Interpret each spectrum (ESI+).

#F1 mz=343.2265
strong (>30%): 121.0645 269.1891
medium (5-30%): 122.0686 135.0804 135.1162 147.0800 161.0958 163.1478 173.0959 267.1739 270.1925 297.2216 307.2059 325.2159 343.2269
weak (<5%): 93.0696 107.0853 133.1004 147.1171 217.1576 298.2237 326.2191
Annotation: Composition C22H31O3+; not identified further. Class: Steroids and steroid derivatives. Retention 220 s.
Fragment ions: 343.2269 C22H31O3+ precursor; 325.2159 C22H29O2+; 307.2059 C22H27O+; 297.2216 C21H29O+; 269.1891 C19H25O+; 267.1739 C19H23O+; 173.0959 C12H13O+; 163.1478 C12H19+; 161.0958 C11H13O+; 147.1171 C11H15+; 147.0800 C10H11O+; 135.1162 C10H15+; 135.0804 C9H11O+; 121.0645 C8H9O+

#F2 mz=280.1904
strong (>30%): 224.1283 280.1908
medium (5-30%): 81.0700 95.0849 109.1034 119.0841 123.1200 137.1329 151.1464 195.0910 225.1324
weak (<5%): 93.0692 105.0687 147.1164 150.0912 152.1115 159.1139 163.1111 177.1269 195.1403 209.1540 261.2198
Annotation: Composition C16H26NO3+; not identified further. Retention 267 s.
Fragment ions: 280.1908 C16H26NO3+ precursor; 224.1283 C12H18NO3+; 209.1540 C13H21O2+; 177.1269 C12H17O+; 163.1111 C11H15O+; 150.0912 C9H12NO+; 147.1164 C11H15+; 137.1329 C10H17+; 105.0687 C8H9+; 95.0849 C7H11+; 93.0692 C7H9+; 81.0700 C6H9+

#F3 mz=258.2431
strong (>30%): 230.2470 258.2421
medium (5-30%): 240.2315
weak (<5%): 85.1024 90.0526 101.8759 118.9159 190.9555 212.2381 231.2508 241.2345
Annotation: C15H32NO2+; most likely C15H31NO2 as [M+H]+. No structure assigned. Retention 264 s.
Fragment ions: 258.2421 C15H32NO2+ precursor; 240.2315 C15H30NO+; 230.2470 C14H32NO+

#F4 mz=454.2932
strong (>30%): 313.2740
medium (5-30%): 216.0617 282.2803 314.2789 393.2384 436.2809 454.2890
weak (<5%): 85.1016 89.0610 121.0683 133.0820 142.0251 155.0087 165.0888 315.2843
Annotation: Fragments are those of a lysophosphatidylethanolamine. Mass fits LPE 16:0, C21H44NO7P, as [M+H]+. The spectrum gives chain length, not branching or attachment site. Retention 260 s.
Fragment ions: 454.2890 C21H45NO7P+ precursor; 436.2809 C21H43NO6P+; 393.2384 C19H38O6P+; 313.2740 C19H37O3+

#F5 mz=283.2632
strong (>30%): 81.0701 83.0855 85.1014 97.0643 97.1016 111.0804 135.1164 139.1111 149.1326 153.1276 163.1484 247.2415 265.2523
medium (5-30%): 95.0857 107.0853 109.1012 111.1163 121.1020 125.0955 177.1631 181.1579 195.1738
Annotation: Composition C18H35O2+; not identified further. Retention 302 s.
Fragment ions: 265.2523 C18H33O+; 247.2415 C18H31+; 195.1738 C13H23O+; 181.1579 C12H21O+; 153.1276 C10H17O+; 149.1326 C11H17+; 139.1111 C9H15O+; 135.1164 C10H15+; 125.0955 C8H13O+; 121.1020 C9H13+; 111.1163 C8H15+; 111.0804 C7H11O+; 109.1012 C8H13+; 107.0853 C8H11+; 97.1016 C7H13+; 97.0643 C6H9O+; 95.0857 C7H11+; 85.1014 C6H13+; 83.0855 C6H11+; 81.0701 C6H9+

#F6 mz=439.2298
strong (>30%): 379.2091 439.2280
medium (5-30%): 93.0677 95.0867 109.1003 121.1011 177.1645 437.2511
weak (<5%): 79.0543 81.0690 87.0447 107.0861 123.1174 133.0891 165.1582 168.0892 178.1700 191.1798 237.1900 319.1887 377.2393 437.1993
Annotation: Composition C21H36NaO8+; not identified further. Retention 251 s.
Fragment ions: 439.2280 C21H36NaO8+ precursor; 379.2091 C19H32NaO6+; 319.1887 C17H28NaO4+; 191.1798 C14H23+; 177.1645 C13H21+; 123.1174 C9H15+; 121.1011 C9H13+; 109.1003 C8H13+; 107.0861 C8H11+; 87.0447 C4H7O2+; 81.0690 C6H9+; 79.0543 C6H7+

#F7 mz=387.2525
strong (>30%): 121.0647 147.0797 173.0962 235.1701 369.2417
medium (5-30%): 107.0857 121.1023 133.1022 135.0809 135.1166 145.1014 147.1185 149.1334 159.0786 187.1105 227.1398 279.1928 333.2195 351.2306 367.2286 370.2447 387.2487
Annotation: C24H35O4+; most likely C24H34O4 as [M+H]+. No structure assigned. Class: Steroids and steroid derivatives. Retention 200 s.
Fragment ions: 387.2487 C24H35O4+ precursor; 369.2417 C24H33O3+; 351.2306 C24H31O2+; 173.0962 C12H13O+; 147.0797 C10H11O+; 145.1014 C11H13+; 135.1166 C10H15+; 135.0809 C9H11O+; 121.0647 C8H9O+; 107.0857 C8H11+
Ranked candidates for C24H34O4 [M+H]+: CC12C=CC(=O)C=C1CCC1C2CCC2(C)C(C(CO)CCC(=O)O)CCC12 (0.09); 12alpha-Hydroxy-3-oxochola-1,4-dien-24-oic Acid, CC(CCC(=O)O)C1CCC2C3CCC4=CC(=O)C=CC4(C)C3CC(O)C12C (0.04); other (0.87)

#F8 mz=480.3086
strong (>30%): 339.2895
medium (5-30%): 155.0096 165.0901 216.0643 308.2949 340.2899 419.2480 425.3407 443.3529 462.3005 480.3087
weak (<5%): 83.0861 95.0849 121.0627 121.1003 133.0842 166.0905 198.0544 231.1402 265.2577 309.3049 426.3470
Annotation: LPE 18:1, C23H46NO7P, [M+H]+; lysophosphatidylethanolamine by its class-specific fragments. The chain is known only by its carbons and double bonds. Retention 264 s.
Fragment ions: 480.3087 C23H47NO7P+ precursor; 339.2895 C21H39O3+; 308.2949 C20H38NO+; 165.0901 C10H13O2+; 155.0096 C3H8O5P+; 95.0849 C7H11+

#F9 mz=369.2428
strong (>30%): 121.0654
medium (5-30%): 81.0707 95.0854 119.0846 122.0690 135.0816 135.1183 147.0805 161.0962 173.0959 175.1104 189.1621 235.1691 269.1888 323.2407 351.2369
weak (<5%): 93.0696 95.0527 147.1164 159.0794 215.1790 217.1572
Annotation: C24H33O3+; most likely C24H32O3 as [M+H]+. No structure assigned. Class: Steroids and steroid derivatives. Retention 249 s.
Fragment ions: 269.1888 C19H25O+; 235.1691 C15H23O2+; 215.1790 C16H23+; 173.0959 C12H13O+; 161.0962 C11H13O+; 147.1164 C11H15+; 147.0805 C10H11O+; 121.0654 C8H9O+; 119.0846 C9H11+; 95.0854 C7H11+; 93.0696 C7H9+; 81.0707 C6H9+
Ranked candidates for C24H32O3 [M+H]+: CC(C=CC(=O)O)C1CCC2C3CCC4=CC(=O)C=CC4(C)C3CCC12C (0.47); other (0.53)

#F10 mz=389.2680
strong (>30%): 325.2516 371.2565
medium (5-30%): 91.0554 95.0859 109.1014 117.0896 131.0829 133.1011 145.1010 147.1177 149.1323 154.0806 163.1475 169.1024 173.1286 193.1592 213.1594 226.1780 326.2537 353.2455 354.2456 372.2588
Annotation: C24H37O4+; most likely C24H36O4 as [M+H]+. No structure assigned. Class: Steroids and steroid derivatives. Retention 220 s.
Fragment ions: 371.2565 C24H35O3+; 325.2516 C23H33O+; 193.1592 C13H21O+; 163.1475 C12H19+; 149.1323 C11H17+; 145.1010 C11H13+; 133.1011 C10H13+; 109.1014 C8H13+; 95.0859 C7H11+
Ranked candidates for C24H36O4 [M+H]+: 3,12-Diketocholanic acid, CC(CCC(=O)O)C1CCC2C3CCC4CC(=O)CCC4(C)C3CC(=O)C12C (0.31); other (0.69)

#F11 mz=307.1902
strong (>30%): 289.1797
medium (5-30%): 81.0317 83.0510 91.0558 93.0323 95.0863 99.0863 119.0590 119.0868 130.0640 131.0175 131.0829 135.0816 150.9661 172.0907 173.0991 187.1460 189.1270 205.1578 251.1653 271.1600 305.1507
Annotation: Composition C18H27O4+; not identified further. Retention 202 s.
Fragment ions: 289.1797 C18H25O3+; 205.1578 C14H21O+; 189.1270 C13H17O+; 95.0863 C7H11+

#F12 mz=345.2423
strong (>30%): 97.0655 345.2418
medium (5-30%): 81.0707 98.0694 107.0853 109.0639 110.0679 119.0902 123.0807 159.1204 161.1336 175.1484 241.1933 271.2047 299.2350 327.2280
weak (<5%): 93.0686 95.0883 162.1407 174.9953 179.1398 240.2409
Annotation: Composition C22H33O3+; not identified further. Class: Steroids and steroid derivatives. Retention 237 s.
Fragment ions: 345.2418 C22H33O3+ precursor; 271.2047 C19H27O+; 175.1484 C13H19+; 162.1407 C12H18+•; 123.0807 C8H11O+; 109.0639 C7H9O+; 107.0853 C8H11+; 97.0655 C6H9O+; 81.0707 C6H9+
Ranked candidates for C22H32O3 [M+H]+: 3-oxo-23,24-bisnor-4-cholenoate, CC(C(=O)O)C1CCC2C3CCC4=CC(=O)CCC4(C)C3CCC12C (0.10); CC12CCC(=O)C=C1CCC1(C)C2CCC2(C)C(C(=O)CO)CCC21 (0.07); Testosterone propionate, CCC(=O)OC1CCC2C3CCC4=CC(=O)CCC4(C)C3CCC12C (0.05); CC12CCC(=O)C=C1CCC1C2CCC2(C)C1CCC21CCC(O)O1 (0.05); CC1CC2C3CCC4=CC(=O)CCC4(C)C3CCC2(C)C1C(=O)CO (0.03); other (0.70)

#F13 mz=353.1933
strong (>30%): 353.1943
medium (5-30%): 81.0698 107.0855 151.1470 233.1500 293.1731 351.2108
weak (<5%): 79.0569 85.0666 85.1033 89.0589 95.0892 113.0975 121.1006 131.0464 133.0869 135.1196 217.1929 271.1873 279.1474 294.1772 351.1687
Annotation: Composition C17H30NaO6+; not identified further. Retention 235 s.
Fragment ions: 353.1943 C17H30NaO6+ precursor; 293.1731 C15H26NaO4+; 271.1873 C13H28NaO4+; 233.1500 C13H22NaO2+; 151.1470 C11H19+; 131.0464 C7H8NaO+; 121.1006 C9H13+; 107.0855 C8H11+; 89.0589 C4H9O2+; 81.0698 C6H9+

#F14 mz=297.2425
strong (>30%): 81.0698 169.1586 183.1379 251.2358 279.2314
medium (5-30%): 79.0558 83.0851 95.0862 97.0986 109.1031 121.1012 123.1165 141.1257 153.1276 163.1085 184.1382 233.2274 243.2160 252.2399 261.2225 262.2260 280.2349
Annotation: Composition C18H33O3+; not identified further. Retention 296 s.
Fragment ions: 279.2314 C18H31O2+; 251.2358 C17H31O+; 183.1379 C11H19O2+; 169.1586 C11H21O+; 153.1276 C10H17O+; 123.1165 C9H15+; 121.1012 C9H13+; 95.0862 C7H11+; 83.0851 C6H11+; 81.0698 C6H9+

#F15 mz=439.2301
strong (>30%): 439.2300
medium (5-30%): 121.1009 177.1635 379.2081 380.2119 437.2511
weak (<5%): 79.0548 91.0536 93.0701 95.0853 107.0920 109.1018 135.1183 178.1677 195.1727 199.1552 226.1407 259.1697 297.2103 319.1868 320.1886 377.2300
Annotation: C21H36NaO8+; most likely C21H36O8 as [M+Na]+. No structure assigned. Class: Carboxylic acids and derivatives. Retention 250 s.
Fragment ions: 439.2300 C21H36NaO8+ precursor; 379.2081 C19H32NaO6+; 377.2300 C20H34NaO5+; 319.1868 C17H28NaO4+; 195.1727 C11H24NaO+; 177.1635 C13H21+; 121.1009 C9H13+; 109.1018 C8H13+; 95.0853 C7H11+; 93.0701 C7H9+; 91.0536 C7H7+; 79.0548 C6H7+

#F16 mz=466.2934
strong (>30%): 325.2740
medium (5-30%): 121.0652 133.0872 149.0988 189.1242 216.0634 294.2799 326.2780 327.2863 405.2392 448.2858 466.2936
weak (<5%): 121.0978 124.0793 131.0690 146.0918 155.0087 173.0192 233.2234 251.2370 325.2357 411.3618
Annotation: LPE 17:1, C22H44NO7P, [M+H]+; lysophosphatidylethanolamine by its class-specific fragments. Retention 253 s.
Fragment ions: 466.2936 C22H45NO7P+ precursor; 405.2392 C20H38O6P+; 325.2740 C20H37O3+; 294.2799 C19H36NO+; 216.0634 C5H15NO6P+; 121.0652 C8H9O+

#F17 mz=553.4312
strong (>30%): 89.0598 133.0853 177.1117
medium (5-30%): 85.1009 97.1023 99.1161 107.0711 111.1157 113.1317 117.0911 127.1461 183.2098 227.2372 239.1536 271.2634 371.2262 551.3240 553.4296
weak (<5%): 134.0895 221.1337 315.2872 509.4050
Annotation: C29H61O9+; most likely C29H60O9 as [M+H]+. No structure assigned. Class: Organooxygen compounds. Retention 302 s.
Fragment ions: 553.4296 C29H61O9+ precursor; 371.2262 C16H35O9+; 271.2634 C17H35O2+; 227.2372 C15H31O+; 183.2098 C13H27+; 177.1117 C8H17O4+; 133.0853 C6H13O3+; 117.0911 C6H13O2+; 113.1317 C8H17+; 107.0711 C4H11O3+; 99.1161 C7H15+; 89.0598 C4H9O2+; 85.1009 C6H13+
Ranked candidates for C29H60O9 [M+H]+: CCCCCCCCCCCCCOCCOCCOCCOCCOCCOCCOCCOCCO (0.36); CC(C)CCCCCCCCCCOCCOCCOCCOCCOCCOCCOCCOCCO (0.05); other (0.59)

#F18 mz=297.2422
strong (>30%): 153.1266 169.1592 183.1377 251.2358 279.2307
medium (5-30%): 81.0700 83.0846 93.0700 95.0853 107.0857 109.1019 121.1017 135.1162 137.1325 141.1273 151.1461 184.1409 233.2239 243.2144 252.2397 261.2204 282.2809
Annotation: Composition C18H33O3+; not identified further. Retention 298 s.
Fragment ions: 279.2307 C18H31O2+; 261.2204 C18H29O+; 251.2358 C17H31O+; 183.1377 C11H19O2+; 169.1592 C11H21O+; 153.1266 C10H17O+; 141.1273 C9H17O+; 137.1325 C10H17+; 135.1162 C10H15+; 121.1017 C9H13+; 109.1019 C8H13+; 107.0857 C8H11+; 95.0853 C7H11+; 93.0700 C7H9+; 83.0846 C6H11+; 81.0700 C6H9+

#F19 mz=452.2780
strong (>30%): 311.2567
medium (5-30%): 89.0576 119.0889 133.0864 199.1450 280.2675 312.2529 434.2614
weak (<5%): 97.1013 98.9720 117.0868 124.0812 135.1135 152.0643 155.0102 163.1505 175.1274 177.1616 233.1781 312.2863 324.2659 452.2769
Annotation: Lipid: LPE 16:1 (C21H42NO7P, [M+H]+). Double-bond position and branching are not determined. Retention 237 s.
Fragment ions: 452.2769 C21H43NO7P+ precursor; 312.2529 C18H34NO3+; 311.2567 C19H35O3+; 133.0864 C6H13O3+

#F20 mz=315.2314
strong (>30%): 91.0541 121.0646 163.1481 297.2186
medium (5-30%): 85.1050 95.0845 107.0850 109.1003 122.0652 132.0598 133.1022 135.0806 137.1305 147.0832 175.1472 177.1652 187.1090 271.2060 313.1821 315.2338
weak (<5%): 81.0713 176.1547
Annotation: C21H31O2+; most likely C21H30O2 as [M+H]+. No structure assigned. Class: Steroids and steroid derivatives. Retention 213 s.
Fragment ions: 315.2338 C21H31O2+ precursor; 271.2060 C19H27O+; 175.1472 C13H19+; 163.1481 C12H19+; 135.0806 C9H11O+; 121.0646 C8H9O+; 109.1003 C8H13+; 107.0850 C8H11+; 95.0845 C7H11+; 91.0541 C7H7+
Ranked candidates for C21H30O2 [M+H]+: CC(O)C1CCC2C3CCC4=CC(=O)C=CC4(C)C3CCC12C (in silico) (0.11); CCC1(O)CCC2C3CCC4=CC(=O)C=CC4(C)C3CCC21C (0.06); other (0.83)

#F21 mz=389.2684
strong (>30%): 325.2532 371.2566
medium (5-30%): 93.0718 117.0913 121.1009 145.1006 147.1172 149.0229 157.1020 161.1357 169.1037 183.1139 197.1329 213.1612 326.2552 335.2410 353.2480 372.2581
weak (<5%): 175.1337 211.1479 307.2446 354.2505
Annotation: Composition C24H37O4+; not identified further. Class: Steroids and steroid derivatives. Retention 219 s.
Fragment ions: 371.2566 C24H35O3+; 353.2480 C24H33O2+; 325.2532 C23H33O+; 211.1479 C16H19+; 197.1329 C15H17+; 157.1020 C12H13+; 149.0229 C8H5O3+; 147.1172 C11H15+; 145.1006 C11H13+; 121.1009 C9H13+; 117.0913 C6H13O2+

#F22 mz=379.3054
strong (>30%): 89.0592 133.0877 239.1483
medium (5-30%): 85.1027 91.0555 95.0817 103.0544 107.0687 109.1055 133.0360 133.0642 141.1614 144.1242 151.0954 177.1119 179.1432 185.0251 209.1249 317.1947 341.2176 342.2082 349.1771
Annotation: C20H43O6+; most likely C20H42O6 as [M+H]+. No structure assigned. Class: Organooxygen compounds. Retention 246 s.
Fragment ions: 239.1483 C10H23O6+; 179.1432 C12H19O+; 177.1119 C8H17O4+; 151.0954 C6H15O4+; 133.0642 C9H9O+; 103.0544 C8H7+; 89.0592 C4H9O2+
Ranked candidates for C20H42O6 [M+H]+: 2-[2-[2-[2-(2-decoxyethoxy)ethoxy]ethoxy]ethoxy]ethanol, CCCCCCCCCCOCCOCCOCCOCCOCCO (0.38); CC(C)CCCCCCCOCCOCCOCCOCCOCCO (0.10); CCCCCCCCC(C)OCCOCCOCCOCCOCCO (0.04); CCCCCCC(C)CCOCCOCCOCCOCCOCCO (0.03); CCCCCCCC(C)COCCOCCOCCOCCOCCO (0.03); other (0.42)

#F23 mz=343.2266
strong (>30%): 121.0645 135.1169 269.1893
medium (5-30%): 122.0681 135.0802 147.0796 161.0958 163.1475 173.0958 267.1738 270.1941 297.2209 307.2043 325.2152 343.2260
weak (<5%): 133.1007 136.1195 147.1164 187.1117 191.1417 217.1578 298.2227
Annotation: Composition C22H31O3+; not identified further. Class: Steroids and steroid derivatives. Retention 221 s.
Fragment ions: 343.2260 C22H31O3+ precursor; 325.2152 C22H29O2+; 307.2043 C22H27O+; 297.2209 C21H29O+; 269.1893 C19H25O+; 267.1738 C19H23O+; 173.0958 C12H13O+; 163.1475 C12H19+; 161.0958 C11H13O+; 147.0796 C10H11O+; 135.1169 C10H15+; 135.0802 C9H11O+; 133.1007 C10H13+; 121.0645 C8H9O+

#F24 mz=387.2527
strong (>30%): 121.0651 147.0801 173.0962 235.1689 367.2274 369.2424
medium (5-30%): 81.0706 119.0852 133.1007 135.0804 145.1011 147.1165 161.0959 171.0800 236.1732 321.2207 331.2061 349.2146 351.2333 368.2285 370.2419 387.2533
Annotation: Composition C24H35O4+; not identified further. Class: Steroids and steroid derivatives. Retention 199 s.
Fragment ions: 387.2533 C24H35O4+ precursor; 369.2424 C24H33O3+; 321.2207 C23H29O+; 235.1689 C15H23O2+; 173.0962 C12H13O+; 171.0800 C12H11O+; 161.0959 C11H13O+; 147.1165 C11H15+; 147.0801 C10H11O+; 145.1011 C11H13+; 135.0804 C9H11O+; 133.1007 C10H13+; 121.0651 C8H9O+; 119.0852 C9H11+; 81.0706 C6H9+

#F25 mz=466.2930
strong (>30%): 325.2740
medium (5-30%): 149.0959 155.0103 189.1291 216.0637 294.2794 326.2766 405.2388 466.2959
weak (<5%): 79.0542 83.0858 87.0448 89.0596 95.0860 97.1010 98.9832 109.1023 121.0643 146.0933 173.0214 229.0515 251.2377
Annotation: lysophosphatidylethanolamine; LPE 17:1; C22H44NO7P; [M+H]+. Retention 252 s.
Fragment ions: 466.2959 C22H45NO7P+ precursor; 405.2388 C20H38O6P+; 325.2740 C20H37O3+; 294.2794 C19H36NO+; 216.0637 C5H15NO6P+; 155.0103 C3H8O5P+; 149.0959 C10H13O+; 97.1010 C7H13+; 95.0860 C7H11+; 83.0858 C6H11+

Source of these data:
Organism: Homo sapiens
MS platform: maXis
Study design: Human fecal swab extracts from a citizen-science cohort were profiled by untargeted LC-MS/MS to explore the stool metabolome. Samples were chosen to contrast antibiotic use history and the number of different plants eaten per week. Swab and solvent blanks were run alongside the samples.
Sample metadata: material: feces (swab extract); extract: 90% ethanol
Project: AMG 500 09202016
Tags: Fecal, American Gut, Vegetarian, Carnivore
